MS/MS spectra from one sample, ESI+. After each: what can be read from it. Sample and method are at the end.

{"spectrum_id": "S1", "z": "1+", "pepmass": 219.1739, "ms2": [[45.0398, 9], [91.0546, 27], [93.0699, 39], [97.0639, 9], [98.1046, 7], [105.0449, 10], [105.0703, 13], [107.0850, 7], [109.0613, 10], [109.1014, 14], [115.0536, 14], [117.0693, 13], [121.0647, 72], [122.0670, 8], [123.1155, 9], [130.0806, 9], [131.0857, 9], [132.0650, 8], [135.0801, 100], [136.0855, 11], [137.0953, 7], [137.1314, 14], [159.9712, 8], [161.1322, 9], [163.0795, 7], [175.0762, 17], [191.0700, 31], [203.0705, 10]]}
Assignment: Ion formula C15H23O+; adduct and structure open. Confidence 0.94. tR 28.9 min.
Annotated peaks: 161.1322 = C12H17+ (C3H6O lost); 137.0953 = C9H13O+ (C6H10 lost); 135.0801 = C9H11O+ (C6H12 lost); 131.0857 = C10H11+ (C5H12O lost); 121.0647 = C8H9O+ (C7H14 lost); 117.0693 = C9H9+; 115.0536 = C9H7+; 109.1014 = C8H13+; 107.0850 = C8H11+; 105.0703 = C8H9+; 97.0639 = C6H9O+; 93.0699 = C7H9+; 91.0546 = C7H7+

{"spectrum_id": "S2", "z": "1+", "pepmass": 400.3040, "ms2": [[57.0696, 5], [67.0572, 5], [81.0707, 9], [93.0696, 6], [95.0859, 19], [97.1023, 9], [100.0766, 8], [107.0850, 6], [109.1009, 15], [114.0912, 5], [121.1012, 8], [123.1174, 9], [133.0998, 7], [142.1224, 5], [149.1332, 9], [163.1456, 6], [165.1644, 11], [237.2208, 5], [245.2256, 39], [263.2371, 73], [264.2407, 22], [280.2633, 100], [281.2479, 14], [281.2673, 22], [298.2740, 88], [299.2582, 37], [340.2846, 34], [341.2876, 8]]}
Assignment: C22H42NO5+; most likely C22H41NO5 as [M+H]+. No structure assigned. Confidence 0.94. tR 30.1 min.
Annotated peaks: 340.2846 = C20H38NO3+ (C2H4O2 lost); 299.2582 = C18H35O3+; 298.2740 = C18H36NO2+; 281.2479 = C18H33O2+; 280.2633 = C18H34NO+; 263.2371 = C18H31O+; 237.2208 = C16H29O+; 165.1644 = C12H21+; 149.1332 = C11H17+; 142.1224 = C8H16NO+; 123.1174 = C9H15+; 121.1012 = C9H13+; 114.0912 = C6H12NO+; 109.1009 = C8H13+; 107.0850 = C8H11+; 100.0766 = C5H10NO+; 95.0859 = C7H11+; 93.0696 = C7H9+; 81.0707 = C6H9+; 57.0696 = C4H9+

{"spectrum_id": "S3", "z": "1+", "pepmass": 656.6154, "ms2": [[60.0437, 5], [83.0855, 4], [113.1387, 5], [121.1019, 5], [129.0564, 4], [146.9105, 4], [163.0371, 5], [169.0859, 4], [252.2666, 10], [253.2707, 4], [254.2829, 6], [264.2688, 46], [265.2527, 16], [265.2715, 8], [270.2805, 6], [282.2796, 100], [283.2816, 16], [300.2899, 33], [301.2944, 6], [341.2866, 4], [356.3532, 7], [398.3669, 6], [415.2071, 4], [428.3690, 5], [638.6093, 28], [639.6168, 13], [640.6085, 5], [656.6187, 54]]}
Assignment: C40H82NO5+; most likely C40H81NO5 as [M+H]+. No structure assigned. Class: Sphingolipids. Confidence 0.96. tR 30.2 min.
Annotated peaks: 656.6187 = precursor; 638.6093 = C40H80NO4+ (H2O lost); 356.3532 = C22H46NO2+; 300.2899 = C18H38NO2+; 282.2796 = C18H36NO+; 265.2527 = C18H33O+; 264.2688 = C18H34N+; 169.0859 = C9H13O3+; 121.1019 = C9H13+; 83.0855 = C6H11+; 60.0437 = C2H6NO+

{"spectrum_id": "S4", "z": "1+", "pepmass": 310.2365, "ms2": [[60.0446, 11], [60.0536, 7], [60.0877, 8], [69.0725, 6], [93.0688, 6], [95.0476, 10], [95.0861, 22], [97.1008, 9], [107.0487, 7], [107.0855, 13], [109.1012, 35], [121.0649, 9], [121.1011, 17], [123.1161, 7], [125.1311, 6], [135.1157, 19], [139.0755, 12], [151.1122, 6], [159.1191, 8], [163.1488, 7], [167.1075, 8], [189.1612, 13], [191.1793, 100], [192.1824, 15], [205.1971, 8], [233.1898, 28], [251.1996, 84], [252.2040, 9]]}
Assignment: Ion formula C18H32NO3+; adduct and structure open. Confidence 0.97. tR 30.5 min.
Annotated peaks: 233.1898 = C16H25O+ (C2H7NO2 lost); 191.1793 = C14H23+; 167.1075 = C10H15O2+; 163.1488 = C12H19+; 151.1122 = C10H15O+; 139.0755 = C8H11O2+; 123.1161 = C9H15+; 121.1011 = C9H13+; 121.0649 = C8H9O+; 109.1012 = C8H13+; 107.0855 = C8H11+; 107.0487 = C7H7O+; 97.1008 = C7H13+; 95.0861 = C7H11+; 60.0446 = C2H6NO+

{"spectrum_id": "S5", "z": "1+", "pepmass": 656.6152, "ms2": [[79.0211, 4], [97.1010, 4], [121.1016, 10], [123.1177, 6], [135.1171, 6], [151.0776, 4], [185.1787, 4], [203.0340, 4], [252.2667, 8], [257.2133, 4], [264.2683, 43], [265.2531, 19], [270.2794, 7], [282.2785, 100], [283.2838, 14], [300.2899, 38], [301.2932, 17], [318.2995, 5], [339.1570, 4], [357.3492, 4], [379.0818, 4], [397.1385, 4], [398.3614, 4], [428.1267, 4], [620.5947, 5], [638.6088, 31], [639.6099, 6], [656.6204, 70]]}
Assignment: C40H82NO5+; most likely C40H81NO5 as [M+H]+. No structure assigned. Confidence 0.94. tR 30.6 min.
Annotated peaks: 656.6204 = precursor; 638.6088 = C40H80NO4+ (H2O lost); 318.2995 = C18H40NO3+; 300.2899 = C18H38NO2+; 282.2785 = C18H36NO+; 270.2794 = C17H36NO+; 265.2531 = C18H33O+; 264.2683 = C18H34N+; 135.1171 = C10H15+; 123.1177 = C9H15+; 121.1016 = C9H13+; 97.1010 = C7H13+

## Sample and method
Source: Stereospermum acuminatissimum
Study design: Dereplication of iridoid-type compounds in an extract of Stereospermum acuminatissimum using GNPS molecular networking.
Title: extraction of irridoids from stereospermum genus.
Accession: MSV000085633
